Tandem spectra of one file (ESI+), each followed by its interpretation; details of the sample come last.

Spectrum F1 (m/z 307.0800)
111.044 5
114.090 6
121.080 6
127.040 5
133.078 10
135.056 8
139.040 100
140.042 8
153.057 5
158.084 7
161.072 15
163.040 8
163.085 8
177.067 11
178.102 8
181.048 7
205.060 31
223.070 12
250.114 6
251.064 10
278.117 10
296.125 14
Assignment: No annotation. Retention 3.0 min.

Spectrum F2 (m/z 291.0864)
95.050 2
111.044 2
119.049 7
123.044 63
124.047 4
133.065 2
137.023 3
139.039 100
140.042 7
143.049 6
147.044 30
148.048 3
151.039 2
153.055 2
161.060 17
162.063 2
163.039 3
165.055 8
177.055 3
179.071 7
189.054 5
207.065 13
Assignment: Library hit: epicatechin; C15H14O6; [M+H]+; Oc1cc(O)cc2c1CC(O)C(c1ccc(O)c(O)c1)O2. Alternative with the same formula: 3`,4,4`,5,7-Pentahydroxyflavan (Oc1cc(O)c2c(c1)OC(c1ccc(O)c(O)c1)CC2O). Class: Flavonoids. Retention 3.1 min.
Assigned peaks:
111.044 = C6H7O2+
119.049 = C8H7O+
123.044 = C7H7O2+
133.065 = C9H9O+
137.023 = C7H5O3+
139.039 = C7H7O3+
143.049 = C10H7O+
147.044 = C9H7O2+
151.039 = C8H7O3+
153.055 = C8H9O3+
161.060 = C10H9O2+
163.039 = C9H7O3+
165.055 = C9H9O3+
177.055 = C10H9O3+
179.071 = C10H11O3+
189.054 = C11H9O3+
207.065 = C11H11O4+ (loss of C4H4O2)

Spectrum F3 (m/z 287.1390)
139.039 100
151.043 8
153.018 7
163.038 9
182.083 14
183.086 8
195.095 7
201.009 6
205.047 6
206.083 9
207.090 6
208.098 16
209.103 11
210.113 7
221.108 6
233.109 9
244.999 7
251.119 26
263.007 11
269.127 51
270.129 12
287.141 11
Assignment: The ion is C16H19N2O3+. Confidence 0.97. Retention 3.2 min.
Ranked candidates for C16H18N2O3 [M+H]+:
Pilosine, Cn1cncc1CC1COC(=O)C1C(O)c1ccccc1 (27%)
CC(O)C(O)CC(O)c1nccc2c1[nH]c1ccccc12 (5%)
other (68%)
Assigned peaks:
139.039 = C7H7O3+
163.038 = C9H7O3+
182.083 = C12H10N2+•
208.098 = C11H14NO3+ (loss of C5H5N)
210.113 = C11H16NO3+ (loss of C5H3N)
221.108 = C15H13N2+ (loss of CH6O3)
251.119 = C16H15N2O+ (loss of 2 H2O)
287.141 = C16H19N2O3+ (precursor)

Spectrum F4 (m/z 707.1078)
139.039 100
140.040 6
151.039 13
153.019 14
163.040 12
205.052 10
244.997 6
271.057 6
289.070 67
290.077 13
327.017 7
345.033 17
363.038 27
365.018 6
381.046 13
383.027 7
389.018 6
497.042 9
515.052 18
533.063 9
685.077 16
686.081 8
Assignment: Unknown. Retention 3.3 min.

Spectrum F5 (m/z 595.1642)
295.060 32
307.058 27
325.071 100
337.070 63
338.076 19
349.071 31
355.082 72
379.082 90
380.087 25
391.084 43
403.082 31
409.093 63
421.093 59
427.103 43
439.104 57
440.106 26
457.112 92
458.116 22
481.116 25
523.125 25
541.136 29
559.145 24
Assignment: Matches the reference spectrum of Vicenin 2. Formula C27H30O15, ion [M+H]+, structure O=c1cc(-c2ccc(O)cc2)oc2c(C3OC(CO)C(O)C(O)C3O)c(O)c(C3OC(CO)C(O)C(O)C3O)c(O)c12. The spectrum does not separate it from 5,7-dihydroxy-3-(4-hydroxyphenyl)-6,8-bis[3,4,5-trihydroxy-6-(hydroxymethyl)oxan-2-yl]chromen-4-one (O=c1c(-c2ccc(O)cc2)coc2c(C3OC(CO)C(O)C(O)C3O)c(O)c(C3OC(CO)C(O)C(O)C3O)c(O)c12). Belongs to Flavonoids. Retention 3.3 min.
Assigned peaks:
295.060 = C17H11O5+
325.071 = C18H13O6+
337.070 = C19H13O6+
355.082 = C19H15O7+
427.103 = C22H19O9+
457.112 = C23H21O10+
481.116 = C25H21O10+
523.125 = C27H23O11+ (loss of H8O4)
541.136 = C27H25O12+ (loss of 3 H2O)
559.145 = C27H27O13+ (loss of 2 H2O)

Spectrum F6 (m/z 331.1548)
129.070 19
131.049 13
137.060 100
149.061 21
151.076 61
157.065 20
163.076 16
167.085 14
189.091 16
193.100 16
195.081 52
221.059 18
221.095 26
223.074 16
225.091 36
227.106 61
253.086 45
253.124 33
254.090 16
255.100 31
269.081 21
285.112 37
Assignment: The ion is C19H23O5+. Confidence 1.00. Retention 4.3 min.
Assigned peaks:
129.070 = C10H9+
131.049 = C9H7O+
137.060 = C8H9O2+
149.061 = C9H9O2+
151.076 = C9H11O2+
157.065 = C11H9O+
163.076 = C10H11O2+
189.091 = C12H13O2+
195.081 = C14H11O+
225.091 = C15H13O2+
227.106 = C15H15O2+
253.086 = C16H13O3+ (loss of C3H10O2)
253.124 = C17H17O2+ (loss of C2H6O3)
269.081 = C16H13O4+ (loss of C3H10O)
285.112 = C17H17O4+ (loss of C2H6O)

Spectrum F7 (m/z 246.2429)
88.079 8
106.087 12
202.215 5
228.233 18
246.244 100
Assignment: The ion is C14H32NO2+. Confidence 1.00. Retention 5.1 min.
Ranked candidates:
2-[decyl(2-hydroxyethyl)amino]ethanol, CCCCCCCCCCN(CCO)CCO as [M+H]+ (16%)
Myristic acid, CCCCCCCCCCCCCC(=O)O as [M+NH4]+ (6%)
other (78%)
Assigned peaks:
106.087 = C4H12NO2+
228.233 = C14H30NO+ (loss of H2O)
246.244 = C14H32NO2+ (precursor)

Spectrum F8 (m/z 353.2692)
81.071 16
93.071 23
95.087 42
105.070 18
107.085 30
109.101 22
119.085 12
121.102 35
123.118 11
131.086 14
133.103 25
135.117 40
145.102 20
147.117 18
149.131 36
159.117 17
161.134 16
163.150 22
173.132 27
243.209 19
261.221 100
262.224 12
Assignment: The ion is C21H37O4+. Class: Fatty Acyls. Confidence 1.00. Retention 6.4 min.
Assigned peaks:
93.071 = C7H9+
105.070 = C8H9+
107.085 = C8H11+
109.101 = C8H13+
121.102 = C9H13+
123.118 = C9H15+
131.086 = C10H11+
135.117 = C10H15+
145.102 = C11H13+
147.117 = C11H15+
159.117 = C12H15+
173.132 = C13H17+
261.221 = C18H29O+ (loss of C3H8O3)

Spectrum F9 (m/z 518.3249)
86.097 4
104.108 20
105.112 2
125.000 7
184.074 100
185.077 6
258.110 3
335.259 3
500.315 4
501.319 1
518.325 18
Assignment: Level 3: LPC 18:3 | C26H48NO7P | [M+H]+. Retention 6.5 min.
Assigned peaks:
104.108 = C5H14NO+
125.000 = C2H6O4P+
184.074 = C5H15NO4P+
518.325 = C26H49NO7P+ (precursor)

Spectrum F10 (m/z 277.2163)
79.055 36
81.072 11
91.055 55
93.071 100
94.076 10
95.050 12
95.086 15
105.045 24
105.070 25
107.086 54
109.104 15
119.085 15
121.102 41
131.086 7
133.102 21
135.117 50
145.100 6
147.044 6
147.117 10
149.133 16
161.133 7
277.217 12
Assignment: The ion is C18H29O2+. Class: Fatty Acyls. May be an in-source fragment. Confidence 1.00. Retention 6.7 min.
Assigned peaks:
79.055 = C6H7+
91.055 = C7H7+
93.071 = C7H9+
95.050 = C6H7O+
95.086 = C7H11+
105.070 = C8H9+
107.086 = C8H11+
119.085 = C9H11+
121.102 = C9H13+
131.086 = C10H11+
133.102 = C10H13+
135.117 = C10H15+
147.117 = C11H15+
149.133 = C11H17+
161.133 = C12H17+
277.217 = C18H29O2+ (precursor)

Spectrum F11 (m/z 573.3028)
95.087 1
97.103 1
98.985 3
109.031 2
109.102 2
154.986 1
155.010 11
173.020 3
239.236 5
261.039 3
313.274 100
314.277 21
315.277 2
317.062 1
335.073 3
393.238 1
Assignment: Unknown. Retention 6.8 min.

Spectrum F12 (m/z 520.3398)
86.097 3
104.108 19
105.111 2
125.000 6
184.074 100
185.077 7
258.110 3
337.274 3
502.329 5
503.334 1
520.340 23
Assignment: Level 3: LPC 18:2 | C26H50NO7P | [M+H]+. The chain is known only by its carbons and double bonds. Retention 6.8 min.
Assigned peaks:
104.108 = C5H14NO+
125.000 = C2H6O4P+
184.074 = C5H15NO4P+
502.329 = C26H49NO6P+ (loss of H2O)
520.340 = C26H51NO7P+ (precursor)

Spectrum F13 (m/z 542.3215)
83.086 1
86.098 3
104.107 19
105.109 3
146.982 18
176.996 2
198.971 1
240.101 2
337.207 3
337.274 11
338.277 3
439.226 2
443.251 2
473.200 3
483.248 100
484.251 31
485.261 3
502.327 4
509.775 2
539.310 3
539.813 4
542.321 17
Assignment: Likely formula C26H50NO7P ([M+Na]+, ion C26H50NNaO7P+). Class: Glycerophospholipids. Confidence 0.99. Retention 6.8 min.
Assigned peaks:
104.107 = C5H14NO+
146.982 = C2H5NaO4P+
337.274 = C21H37O3+
483.248 = C23H41NaO7P+ (loss of C3H9N)
542.321 = C26H50NNaO7P+ (precursor)

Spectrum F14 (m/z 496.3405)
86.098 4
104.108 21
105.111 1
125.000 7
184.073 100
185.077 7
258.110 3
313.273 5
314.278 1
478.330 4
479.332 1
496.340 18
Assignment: Level 3: LPC 16:0 | C24H50NO7P | [M+H]+. Retention 7.0 min.
Assigned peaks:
104.108 = C5H14NO+
125.000 = C2H6O4P+
184.073 = C5H15NO4P+
313.273 = C19H37O3+
478.330 = C24H49NO6P+ (loss of H2O)
496.340 = C24H51NO7P+ (precursor)

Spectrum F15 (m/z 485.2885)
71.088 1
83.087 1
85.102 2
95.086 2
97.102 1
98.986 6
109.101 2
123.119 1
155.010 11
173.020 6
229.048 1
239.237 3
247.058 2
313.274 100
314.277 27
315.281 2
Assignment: [M+H]+ of LPG 16:0, C22H45O9P; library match, given at the level the spectrum supports. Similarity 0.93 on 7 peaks. Retention 7.1 min.
Assigned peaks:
109.101 = C8H13+
155.010 = C3H8O5P+
173.020 = C3H10O6P+
239.237 = C16H31O+
247.058 = C6H16O8P+
313.274 = C19H37O3+

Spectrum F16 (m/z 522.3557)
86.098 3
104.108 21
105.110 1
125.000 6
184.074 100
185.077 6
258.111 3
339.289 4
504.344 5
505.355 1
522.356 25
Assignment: LPC 18:1, C26H52NO7P, [M+H]+; lysophosphatidylcholine by its class-specific fragments. Retention 7.2 min.
Assigned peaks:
104.108 = C5H14NO+
125.000 = C2H6O4P+
184.074 = C5H15NO4P+
339.289 = C21H39O3+
504.344 = C26H51NO6P+ (loss of H2O)
522.356 = C26H53NO7P+ (precursor)

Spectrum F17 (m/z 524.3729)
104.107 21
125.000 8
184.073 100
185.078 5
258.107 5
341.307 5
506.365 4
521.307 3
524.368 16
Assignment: Fragments are those of a lysophosphatidylcholine. Mass fits LPC 18:0, C26H54NO7P, as [M+H]+. The spectrum gives chain length, not branching or attachment site. Retention 7.6 min.
Assigned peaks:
104.107 = C5H14NO+
125.000 = C2H6O4P+
184.073 = C5H15NO4P+
524.368 = C26H55NO7P+ (precursor)

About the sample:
Source given for the study: food metagenome
Mass spectrometer: maXis
Material: Tea_oolong
Extract: ethanol-water (19:1)
Food category: food_source_plant
Setting: solid material, frozen
Method: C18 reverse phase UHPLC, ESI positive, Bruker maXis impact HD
Study: GFOP - Food - Beverage - Data set 1
Repository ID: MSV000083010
